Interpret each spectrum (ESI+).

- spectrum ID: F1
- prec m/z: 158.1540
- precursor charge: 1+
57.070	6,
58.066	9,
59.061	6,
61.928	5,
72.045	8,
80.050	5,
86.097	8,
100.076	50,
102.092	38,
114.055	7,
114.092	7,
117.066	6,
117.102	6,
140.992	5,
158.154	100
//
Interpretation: Likely formula C9H19NO ([M+H]+, ion C9H20NO+). Eluted at 6.4 min.
Peak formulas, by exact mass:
- m/z 57.070 C4H9+
- m/z 58.066 C3H8N+
- m/z 72.045 C3H6NO+
- m/z 86.097 C5H12N+
- m/z 100.076 C5H10NO+
- m/z 102.092 C5H12NO+
- m/z 114.092 C6H12NO+
- m/z 158.154 precursor

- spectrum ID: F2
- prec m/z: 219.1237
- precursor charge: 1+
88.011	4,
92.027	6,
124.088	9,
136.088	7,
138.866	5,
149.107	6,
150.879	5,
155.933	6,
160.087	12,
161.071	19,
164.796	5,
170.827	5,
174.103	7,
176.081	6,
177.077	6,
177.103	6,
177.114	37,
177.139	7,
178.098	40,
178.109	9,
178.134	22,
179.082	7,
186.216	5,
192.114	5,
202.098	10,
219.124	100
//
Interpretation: The ion is C11H15N4O+. Eluted at 6.8 min.
Peak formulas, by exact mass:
- m/z 92.027 C6H4O+•
- m/z 124.088 C6H10N3+
- m/z 136.088 C7H10N3+
- m/z 149.107 C9H13N2+
- m/z 160.087 C9H10N3+
- m/z 161.071 C9H9N2O+
- m/z 174.103 C10H12N3+
- m/z 177.077 C8H9N4O+
- m/z 177.103 C10H13N2O+
- m/z 178.098 C9H12N3O+
- m/z 192.114 C10H14N3O+
- m/z 202.098 C11H12N3O+
- m/z 219.124 precursor

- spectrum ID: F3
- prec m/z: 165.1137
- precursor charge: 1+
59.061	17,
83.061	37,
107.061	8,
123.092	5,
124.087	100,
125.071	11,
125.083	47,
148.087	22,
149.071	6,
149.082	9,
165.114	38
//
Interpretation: The ion is C8H13N4+. Eluted at 7.0 min.
Peak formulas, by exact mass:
- m/z 59.061 C2H7N2+
- m/z 83.061 C4H7N2+
- m/z 107.061 C6H7N2+
- m/z 123.092 C7H11N2+
- m/z 124.087 C6H10N3+
- m/z 125.083 C5H9N4+
- m/z 148.087 C8H10N3+
- m/z 149.082 C7H9N4+
- m/z 165.114 precursor

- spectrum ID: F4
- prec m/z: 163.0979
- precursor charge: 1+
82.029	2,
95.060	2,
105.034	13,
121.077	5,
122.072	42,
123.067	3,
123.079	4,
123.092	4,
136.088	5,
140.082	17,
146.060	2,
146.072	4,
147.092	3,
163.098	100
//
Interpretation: The ion is C8H11N4+. Eluted at 6.6 min.
Peak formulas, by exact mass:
- m/z 95.060 C5H7N2+
- m/z 121.077 C7H9N2+
- m/z 122.072 C6H8N3+
- m/z 123.067 C5H7N4+
- m/z 123.092 C7H11N2+
- m/z 136.088 C7H10N3+
- m/z 146.072 C8H8N3+
- m/z 163.098 precursor

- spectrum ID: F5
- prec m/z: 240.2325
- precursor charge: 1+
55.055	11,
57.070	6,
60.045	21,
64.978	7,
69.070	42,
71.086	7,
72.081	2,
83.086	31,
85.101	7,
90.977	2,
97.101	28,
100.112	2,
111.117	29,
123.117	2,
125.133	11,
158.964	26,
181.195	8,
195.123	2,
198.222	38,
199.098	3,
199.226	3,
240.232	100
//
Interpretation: The ion is C15H30NO+. Eluted at 7.0 min.
Peak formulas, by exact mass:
- m/z 55.055 C4H7+
- m/z 57.070 C4H9+
- m/z 60.045 C2H6NO+
- m/z 69.070 C5H9+
- m/z 71.086 C5H11+
- m/z 72.081 C4H10N+
- m/z 83.086 C6H11+
- m/z 85.101 C6H13+
- m/z 97.101 C7H13+
- m/z 100.112 C6H14N+
- m/z 111.117 C8H15+
- m/z 123.117 C9H15+
- m/z 125.133 C9H17+
- m/z 181.195 C13H25+
- m/z 198.222 C13H28N+
- m/z 240.232 precursor

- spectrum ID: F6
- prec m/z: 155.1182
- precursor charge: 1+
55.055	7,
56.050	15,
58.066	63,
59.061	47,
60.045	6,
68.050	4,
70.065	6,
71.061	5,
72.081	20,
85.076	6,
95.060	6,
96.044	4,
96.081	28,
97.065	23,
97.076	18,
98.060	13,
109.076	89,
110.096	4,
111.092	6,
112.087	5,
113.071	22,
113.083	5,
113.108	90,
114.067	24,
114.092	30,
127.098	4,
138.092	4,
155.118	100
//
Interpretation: The ion is C8H15N2O+. Eluted at 7.1 min.
Peak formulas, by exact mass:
- m/z 55.055 C4H7+
- m/z 56.050 C3H6N+
- m/z 58.066 C3H8N+
- m/z 59.061 C2H7N2+
- m/z 60.045 C2H6NO+
- m/z 68.050 C4H6N+
- m/z 70.065 C4H8N+
- m/z 71.061 C3H7N2+
- m/z 72.081 C4H10N+
- m/z 85.076 C4H9N2+
- m/z 95.060 C5H7N2+
- m/z 96.044 C5H6NO+
- m/z 96.081 C6H10N+
- m/z 97.065 C6H9O+
- m/z 97.076 C5H9N2+
- m/z 98.060 C5H8NO+
- m/z 109.076 C6H9N2+
- m/z 110.096 C7H12N+
- m/z 111.092 C6H11N2+
- m/z 113.071 C5H9N2O+
- m/z 113.108 C6H13N2+
- m/z 114.092 C6H12NO+
- m/z 138.092 C8H12NO+
- m/z 155.118 precursor

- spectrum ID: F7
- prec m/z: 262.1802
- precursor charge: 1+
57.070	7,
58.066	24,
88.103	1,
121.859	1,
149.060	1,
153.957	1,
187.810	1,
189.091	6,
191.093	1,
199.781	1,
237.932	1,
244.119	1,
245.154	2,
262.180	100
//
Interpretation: The ion is C16H24NO2+. Eluted at 6.9 min.
Peak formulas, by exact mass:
- m/z 57.070 C4H9+
- m/z 58.066 C3H8N+
- m/z 149.060 C9H9O2+
- m/z 189.091 C12H13O2+
- m/z 245.154 C16H21O2+
- m/z 262.180 precursor

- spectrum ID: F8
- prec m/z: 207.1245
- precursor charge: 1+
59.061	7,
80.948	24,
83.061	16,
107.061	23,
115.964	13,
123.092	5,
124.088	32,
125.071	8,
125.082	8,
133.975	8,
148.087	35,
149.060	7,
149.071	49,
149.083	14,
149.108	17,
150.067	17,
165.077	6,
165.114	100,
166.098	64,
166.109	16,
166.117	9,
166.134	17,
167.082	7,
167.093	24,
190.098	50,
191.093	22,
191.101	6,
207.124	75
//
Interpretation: The ion is C10H15N4O+. Eluted at 7.1 min.
Peak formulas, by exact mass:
- m/z 59.061 C2H7N2+
- m/z 83.061 C4H7N2+
- m/z 107.061 C6H7N2+
- m/z 123.092 C7H11N2+
- m/z 124.088 C6H10N3+
- m/z 125.071 C6H9N2O+
- m/z 125.082 C5H9N4+
- m/z 148.087 C8H10N3+
- m/z 149.071 C8H9N2O+
- m/z 149.083 C7H9N4+
- m/z 149.108 C9H13N2+
- m/z 150.067 C7H8N3O+
- m/z 165.077 C7H9N4O+
- m/z 165.114 C8H13N4+
- m/z 166.098 C8H12N3O+
- m/z 167.093 C7H11N4O+
- m/z 190.098 C10H12N3O+
- m/z 191.093 C9H11N4O+
- m/z 207.124 precursor

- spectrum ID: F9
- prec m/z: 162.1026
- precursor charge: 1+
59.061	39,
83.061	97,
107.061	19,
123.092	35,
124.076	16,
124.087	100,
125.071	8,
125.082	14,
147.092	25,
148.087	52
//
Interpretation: The ion is C9H12N3+. Eluted at 7.2 min.
Peak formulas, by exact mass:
- m/z 59.061 C2H7N2+
- m/z 83.061 C4H7N2+
- m/z 107.061 C6H7N2+
- m/z 123.092 C7H11N2+
- m/z 124.087 C6H10N3+
- m/z 148.087 C8H10N3+

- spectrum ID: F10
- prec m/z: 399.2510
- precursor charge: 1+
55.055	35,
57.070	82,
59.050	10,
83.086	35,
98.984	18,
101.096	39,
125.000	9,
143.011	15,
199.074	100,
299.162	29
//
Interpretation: Tri(butoxyethyl)phosphate, CCCCOCCOP(=O)(OCCOCCCC)OCCOCCCC; C18H39O7P, [M+H]+. No standard was run. Class: Organic phosphoric acids and derivatives. Eluted at 6.8 min.
Peak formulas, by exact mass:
- m/z 55.055 C4H7+
- m/z 57.070 C4H9+
- m/z 59.050 C3H7O+
- m/z 83.086 C6H11+
- m/z 98.984 H4O4P+
- m/z 101.096 C6H13O+
- m/z 125.000 C2H6O4P+
- m/z 143.011 C2H8O5P+
- m/z 199.074 C6H16O5P+
- m/z 299.162 C12H28O6P+
Possible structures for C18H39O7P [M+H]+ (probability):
- Tri(butoxyethyl)phosphate, CCCCOCCOP(=O)(OCCOCCCC)OCCOCCCC: 97%
- something else: 3%

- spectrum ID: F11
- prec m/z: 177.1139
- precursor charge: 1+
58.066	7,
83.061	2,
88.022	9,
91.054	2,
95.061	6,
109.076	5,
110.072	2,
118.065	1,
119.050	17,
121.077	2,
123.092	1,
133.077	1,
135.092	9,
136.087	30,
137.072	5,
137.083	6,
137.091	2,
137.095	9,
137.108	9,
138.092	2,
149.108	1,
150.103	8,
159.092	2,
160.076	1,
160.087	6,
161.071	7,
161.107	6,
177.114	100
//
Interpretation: The ion is C9H13N4+. Eluted at 7.1 min.
Peak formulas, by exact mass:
- m/z 58.066 C3H8N+
- m/z 83.061 C4H7N2+
- m/z 91.054 C7H7+
- m/z 95.061 C5H7N2+
- m/z 109.076 C6H9N2+
- m/z 110.072 C5H8N3+
- m/z 118.065 C8H8N+
- m/z 121.077 C7H9N2+
- m/z 123.092 C7H11N2+
- m/z 133.077 C8H9N2+
- m/z 135.092 C8H11N2+
- m/z 136.087 C7H10N3+
- m/z 137.083 C6H9N4+
- m/z 137.095 C7H11N3+•
- m/z 137.108 C8H13N2+
- m/z 150.103 C8H12N3+
- m/z 160.087 C9H10N3+
- m/z 177.114 precursor

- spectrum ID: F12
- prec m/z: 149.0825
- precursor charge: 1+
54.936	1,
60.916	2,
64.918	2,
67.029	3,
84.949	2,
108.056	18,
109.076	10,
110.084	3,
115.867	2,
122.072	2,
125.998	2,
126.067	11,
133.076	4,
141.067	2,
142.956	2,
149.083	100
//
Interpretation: The ion is C7H9N4+. Eluted at 6.6 min.
Peak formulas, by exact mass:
- m/z 67.029 C3H3N2+
- m/z 108.056 C5H6N3+
- m/z 109.076 C6H9N2+
- m/z 122.072 C6H8N3+
- m/z 149.083 precursor

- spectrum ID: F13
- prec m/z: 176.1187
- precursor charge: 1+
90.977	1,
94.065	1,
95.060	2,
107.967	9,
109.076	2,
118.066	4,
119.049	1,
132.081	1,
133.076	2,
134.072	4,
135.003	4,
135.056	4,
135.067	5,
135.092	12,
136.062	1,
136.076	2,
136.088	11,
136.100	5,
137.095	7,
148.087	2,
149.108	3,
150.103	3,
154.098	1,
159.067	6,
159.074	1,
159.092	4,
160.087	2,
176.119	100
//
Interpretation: The ion is C10H14N3+. Eluted at 7.1 min.
Peak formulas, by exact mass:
- m/z 94.065 C6H8N+
- m/z 95.060 C5H7N2+
- m/z 109.076 C6H9N2+
- m/z 118.066 C8H8N+
- m/z 132.081 C9H10N+
- m/z 133.076 C8H9N2+
- m/z 134.072 C7H8N3+
- m/z 135.092 C8H11N2+
- m/z 136.088 C7H10N3+
- m/z 136.100 C8H12N2+•
- m/z 137.095 C7H11N3+•
- m/z 148.087 C8H10N3+
- m/z 149.108 C9H13N2+
- m/z 150.103 C8H12N3+
- m/z 159.092 C10H11N2+
- m/z 160.087 C9H10N3+
- m/z 176.119 precursor

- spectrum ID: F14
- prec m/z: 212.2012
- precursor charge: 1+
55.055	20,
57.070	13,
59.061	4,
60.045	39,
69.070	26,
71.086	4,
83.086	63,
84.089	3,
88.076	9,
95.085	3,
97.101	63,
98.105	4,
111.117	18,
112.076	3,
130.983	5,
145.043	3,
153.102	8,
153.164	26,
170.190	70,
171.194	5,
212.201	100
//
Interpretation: The ion is C13H26NO+. Eluted at 7.3 min.
Peak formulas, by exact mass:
- m/z 55.055 C4H7+
- m/z 57.070 C4H9+
- m/z 60.045 C2H6NO+
- m/z 69.070 C5H9+
- m/z 71.086 C5H11+
- m/z 83.086 C6H11+
- m/z 88.076 C4H10NO+
- m/z 95.085 C7H11+
- m/z 97.101 C7H13+
- m/z 111.117 C8H15+
- m/z 112.076 C6H10NO+
- m/z 153.164 C11H21+
- m/z 170.190 C11H24N+
- m/z 212.201 precursor

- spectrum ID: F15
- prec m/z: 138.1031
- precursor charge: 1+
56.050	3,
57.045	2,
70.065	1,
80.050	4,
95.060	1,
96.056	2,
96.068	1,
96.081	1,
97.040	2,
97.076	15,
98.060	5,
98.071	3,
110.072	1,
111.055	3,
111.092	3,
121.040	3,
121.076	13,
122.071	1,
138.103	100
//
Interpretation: The ion is C7H12N3+. Eluted at 6.9 min.
Peak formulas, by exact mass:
- m/z 56.050 C3H6N+
- m/z 57.045 C2H5N2+
- m/z 70.065 C4H8N+
- m/z 80.050 C5H6N+
- m/z 95.060 C5H7N2+
- m/z 96.056 C4H6N3+
- m/z 96.081 C6H10N+
- m/z 97.076 C5H9N2+
- m/z 98.071 C4H8N3+
- m/z 110.072 C5H8N3+
- m/z 111.092 C6H11N2+
- m/z 121.076 C7H9N2+
- m/z 122.071 C6H8N3+
- m/z 138.103 precursor

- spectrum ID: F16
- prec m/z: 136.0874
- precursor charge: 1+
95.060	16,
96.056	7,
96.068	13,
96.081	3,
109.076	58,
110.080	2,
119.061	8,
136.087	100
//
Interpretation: The ion is C7H10N3+. Eluted at 6.8 min.
Peak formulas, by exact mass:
- m/z 95.060 C5H7N2+
- m/z 96.056 C4H6N3+
- m/z 96.081 C6H10N+
- m/z 109.076 C6H9N2+
- m/z 119.061 C7H7N2+
- m/z 136.087 precursor

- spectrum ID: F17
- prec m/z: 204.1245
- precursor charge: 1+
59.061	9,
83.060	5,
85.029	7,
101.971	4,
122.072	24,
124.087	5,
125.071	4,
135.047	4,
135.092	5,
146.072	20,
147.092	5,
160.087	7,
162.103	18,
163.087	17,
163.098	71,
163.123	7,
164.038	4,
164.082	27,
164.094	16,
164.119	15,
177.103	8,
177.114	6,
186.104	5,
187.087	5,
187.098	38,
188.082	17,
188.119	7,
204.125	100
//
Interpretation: The ion is C10H14N5+. Eluted at 6.9 min.
Peak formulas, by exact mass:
- m/z 59.061 C2H7N2+
- m/z 83.060 C4H7N2+
- m/z 122.072 C6H8N3+
- m/z 124.087 C6H10N3+
- m/z 135.092 C8H11N2+
- m/z 146.072 C8H8N3+
- m/z 147.092 C9H11N2+
- m/z 160.087 C9H10N3+
- m/z 162.103 C9H12N3+
- m/z 163.098 C8H11N4+
- m/z 164.094 C7H10N5+
- m/z 164.119 C9H14N3+
- m/z 187.098 C10H11N4+
- m/z 204.125 precursor

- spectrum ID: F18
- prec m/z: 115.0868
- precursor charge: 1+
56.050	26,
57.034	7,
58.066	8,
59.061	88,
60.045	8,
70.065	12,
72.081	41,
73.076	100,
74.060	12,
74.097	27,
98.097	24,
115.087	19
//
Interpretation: Likely formula C5H10N2O ([M+H]+, ion C5H11N2O+). Eluted at 6.8 min.
Peak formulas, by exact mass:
- m/z 56.050 C3H6N+
- m/z 57.034 C3H5O+
- m/z 58.066 C3H8N+
- m/z 59.061 C2H7N2+
- m/z 60.045 C2H6NO+
- m/z 70.065 C4H8N+
- m/z 72.081 C4H10N+
- m/z 73.076 C3H9N2+
- m/z 74.060 C3H8NO+
- m/z 115.087 precursor

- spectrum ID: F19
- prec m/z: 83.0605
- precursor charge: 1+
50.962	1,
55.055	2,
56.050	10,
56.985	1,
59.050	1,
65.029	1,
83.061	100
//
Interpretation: Likely formula C4H6N2 ([M+H]+, ion C4H7N2+). Class: Azoles. Eluted at 6.4 min.
Peak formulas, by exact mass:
- m/z 56.050 C3H6N+
- m/z 83.061 precursor
Possible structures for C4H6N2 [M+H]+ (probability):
- Fomepizole, Cc1cn[nH]c1: 16%
- 4-methylimidazole, Cc1cnc[nH]1: 6%
- N-methylpyrazole, Cn1cccn1: 3%
- something else: 75%

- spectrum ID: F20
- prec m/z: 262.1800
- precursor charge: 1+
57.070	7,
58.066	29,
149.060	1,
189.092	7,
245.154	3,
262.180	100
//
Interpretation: The ion is C16H24NO2+. Eluted at 7.2 min.
Peak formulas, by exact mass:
- m/z 57.070 C4H9+
- m/z 58.066 C3H8N+
- m/z 149.060 C9H9O2+
- m/z 189.092 C12H13O2+
- m/z 245.154 C16H21O2+
- m/z 262.180 precursor

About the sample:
Species: Mus musculus
Mass spectrometer: Q Exactive
Material: blood plasma
Time: 10 weeks
Study: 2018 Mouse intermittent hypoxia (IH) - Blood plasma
Tags: intermittent hypoxia, Blood plasma
